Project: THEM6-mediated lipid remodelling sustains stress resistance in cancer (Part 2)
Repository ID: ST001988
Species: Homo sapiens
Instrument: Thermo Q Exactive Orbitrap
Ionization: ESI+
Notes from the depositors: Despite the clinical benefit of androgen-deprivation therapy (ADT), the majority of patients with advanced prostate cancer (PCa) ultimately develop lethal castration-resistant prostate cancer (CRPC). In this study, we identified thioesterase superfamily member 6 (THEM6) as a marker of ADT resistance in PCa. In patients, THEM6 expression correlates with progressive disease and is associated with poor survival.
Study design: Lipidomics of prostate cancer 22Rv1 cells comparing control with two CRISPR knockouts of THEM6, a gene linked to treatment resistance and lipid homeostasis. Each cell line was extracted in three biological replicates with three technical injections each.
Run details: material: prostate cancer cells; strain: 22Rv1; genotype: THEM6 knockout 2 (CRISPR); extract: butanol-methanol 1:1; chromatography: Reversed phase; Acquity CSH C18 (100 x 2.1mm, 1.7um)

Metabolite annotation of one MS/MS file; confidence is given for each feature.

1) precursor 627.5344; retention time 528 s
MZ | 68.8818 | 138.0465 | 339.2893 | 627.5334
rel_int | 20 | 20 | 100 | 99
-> Ion formula C39H72NaO4+; adduct and structure open. Class: Glycerolipids. This ion alone may not settle the call. Estimated probability 0.97.
Peak assignments: m/z 339.2893 C21H39O3+ | m/z 627.5334 C39H72NaO4+ (precursor)

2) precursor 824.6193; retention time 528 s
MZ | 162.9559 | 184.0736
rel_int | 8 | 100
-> Ion formula C47H87NO8P+; adduct and structure open. Class: Glycerophospholipids. Estimated probability 0.99.
Peak assignments: m/z 184.0736 C5H15NO4P+

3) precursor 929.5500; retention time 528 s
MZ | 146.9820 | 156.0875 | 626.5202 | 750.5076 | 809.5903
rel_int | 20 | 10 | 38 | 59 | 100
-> Not annotated.

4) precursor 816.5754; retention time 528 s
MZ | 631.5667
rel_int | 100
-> phosphatidylserine; PS 38:2; C44H82NO10P; [M+H]+.
Peak assignments: m/z 631.5667 C41H75O4+

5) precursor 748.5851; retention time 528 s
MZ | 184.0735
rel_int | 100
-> Lipid PC 33:0 (C41H82NO8P, [M+H]+); chains and positions are not fixed. Estimated probability 1.00.
Peak assignments: m/z 184.0735 C5H15NO4P+

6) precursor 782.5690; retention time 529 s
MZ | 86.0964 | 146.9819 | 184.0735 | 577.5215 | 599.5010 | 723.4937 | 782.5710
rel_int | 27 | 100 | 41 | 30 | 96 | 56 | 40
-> Ion formula C42H82NNaO8P+; adduct and structure open. Class: Glycerophospholipids. Estimated probability 0.97.
Peak assignments: m/z 86.0964 C5H12N+ | m/z 146.9819 C2H5NaO4P+ | m/z 577.5215 C37H69O4+ | m/z 599.5010 C37H68NaO4+ | m/z 723.4937 C39H73NaO8P+ (C3H9N lost) | m/z 782.5710 C42H82NNaO8P+ (precursor)

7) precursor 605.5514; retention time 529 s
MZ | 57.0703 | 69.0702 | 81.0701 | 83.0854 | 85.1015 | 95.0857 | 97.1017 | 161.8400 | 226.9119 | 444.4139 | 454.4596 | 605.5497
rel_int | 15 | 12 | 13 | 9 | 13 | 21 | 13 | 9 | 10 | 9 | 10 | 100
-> Ion formula C39H73O4+; adduct and structure open. Class: Glycerolipids. Estimated probability 0.99.
Peak assignments: m/z 57.0703 C4H9+ | m/z 69.0702 C5H9+ | m/z 81.0701 C6H9+ | m/z 83.0854 C6H11+ | m/z 85.1015 C6H13+ | m/z 95.0857 C7H11+ | m/z 97.1017 C7H13+ | m/z 605.5497 C39H73O4+ (precursor)

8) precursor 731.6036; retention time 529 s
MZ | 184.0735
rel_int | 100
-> Lipid: SM 36:1;O2 (C41H83N2O6P, [M+H]+).
Peak assignments: m/z 184.0735 C5H15NO4P+

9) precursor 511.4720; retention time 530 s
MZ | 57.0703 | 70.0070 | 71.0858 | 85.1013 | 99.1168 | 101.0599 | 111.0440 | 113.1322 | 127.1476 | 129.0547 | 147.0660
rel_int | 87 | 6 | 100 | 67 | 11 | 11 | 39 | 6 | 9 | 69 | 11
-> Ion formula C32H63O4+; adduct and structure open. Class: Fatty Acyls. Estimated probability 0.98.
Peak assignments: m/z 57.0703 C4H9+ | m/z 71.0858 C5H11+ | m/z 85.1013 C6H13+ | m/z 99.1168 C7H15+ | m/z 101.0599 C5H9O2+ | m/z 111.0440 C6H7O2+ | m/z 113.1322 C8H17+ | m/z 127.1476 C9H19+ | m/z 129.0547 C6H9O3+ | m/z 147.0660 C6H11O4+

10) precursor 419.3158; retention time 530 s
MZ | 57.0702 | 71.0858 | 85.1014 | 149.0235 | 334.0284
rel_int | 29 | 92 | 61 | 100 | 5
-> The ion is best explained as C26H43O4+.
Peak assignments: m/z 57.0702 C4H9+ | m/z 71.0858 C5H11+ | m/z 85.1014 C6H13+ | m/z 149.0235 C8H5O3+

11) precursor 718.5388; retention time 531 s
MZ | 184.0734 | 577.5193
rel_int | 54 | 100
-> Ion formula C39H77NO8P+; adduct and structure open. Class: Glycerophospholipids. Estimated probability 1.00.
Peak assignments: m/z 184.0734 C5H15NO4P+ | m/z 577.5193 C37H69O4+

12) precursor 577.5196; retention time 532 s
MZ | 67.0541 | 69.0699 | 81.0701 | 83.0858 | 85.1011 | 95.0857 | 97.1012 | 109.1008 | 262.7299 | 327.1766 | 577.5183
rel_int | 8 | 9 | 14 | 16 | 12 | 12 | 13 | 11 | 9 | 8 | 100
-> Ion formula C37H69O4+; adduct and structure open. Class: Glycerolipids. Estimated probability 1.00.
Peak assignments: m/z 67.0541 C5H7+ | m/z 69.0699 C5H9+ | m/z 81.0701 C6H9+ | m/z 83.0858 C6H11+ | m/z 85.1011 C6H13+ | m/z 95.0857 C7H11+ | m/z 97.1012 C7H13+ | m/z 109.1008 C8H13+ | m/z 577.5183 C37H69O4+ (precursor)

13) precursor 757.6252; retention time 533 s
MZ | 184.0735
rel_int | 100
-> SM 38:2;O2, C43H85N2O6P, [M+H]+; sphingomyelin by its class-specific fragments.
Peak assignments: m/z 184.0735 C5H15NO4P+

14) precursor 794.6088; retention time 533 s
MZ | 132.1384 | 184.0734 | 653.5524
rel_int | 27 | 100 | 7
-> ether phosphatidylcholine; PC O-38:5; C46H84NO7P; [M+H]+.
Peak assignments: m/z 132.1384 C7H18NO+ | m/z 184.0734 C5H15NO4P+ | m/z 653.5524 C43H73O4+

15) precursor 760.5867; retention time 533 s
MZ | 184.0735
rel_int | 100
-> Ion formula C42H83NO8P+; adduct and structure open. Class: Glycerophospholipids. Estimated probability 0.98.
Peak assignments: m/z 184.0735 C5H15NO4P+

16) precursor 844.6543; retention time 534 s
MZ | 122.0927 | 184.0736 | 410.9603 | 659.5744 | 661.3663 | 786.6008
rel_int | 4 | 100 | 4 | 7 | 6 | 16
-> Not annotated.

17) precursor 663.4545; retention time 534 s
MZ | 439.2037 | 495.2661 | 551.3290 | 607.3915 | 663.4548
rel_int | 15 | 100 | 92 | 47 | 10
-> Tris(2,4-di-tert-butylphenyl)phosphate, C42H63O4P, [M+H]+, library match (level 2). SMILES CC(C)(C)c1ccc(OP(=O)(Oc2ccc(C(C)(C)C)cc2C(C)(C)C)Oc2ccc(C(C)(C)C)cc2C(C)(C)C)c(C(C)(C)C)c1. Class: Organic acids and derivatives / Organic phosphoric acids and derivatives.
Peak assignments: m/z 439.2037 C26H32O4P+ | m/z 495.2661 C30H40O4P+ | m/z 551.3290 C34H48O4P+ | m/z 607.3915 C38H56O4P+ (C4H8 lost) | m/z 663.4548 C42H64O4P+ (precursor)

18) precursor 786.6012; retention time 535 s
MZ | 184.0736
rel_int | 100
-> Ion formula C44H85NO8P+; adduct and structure open. Class: Glycerophospholipids. Estimated probability 1.00.
Peak assignments: m/z 184.0736 C5H15NO4P+
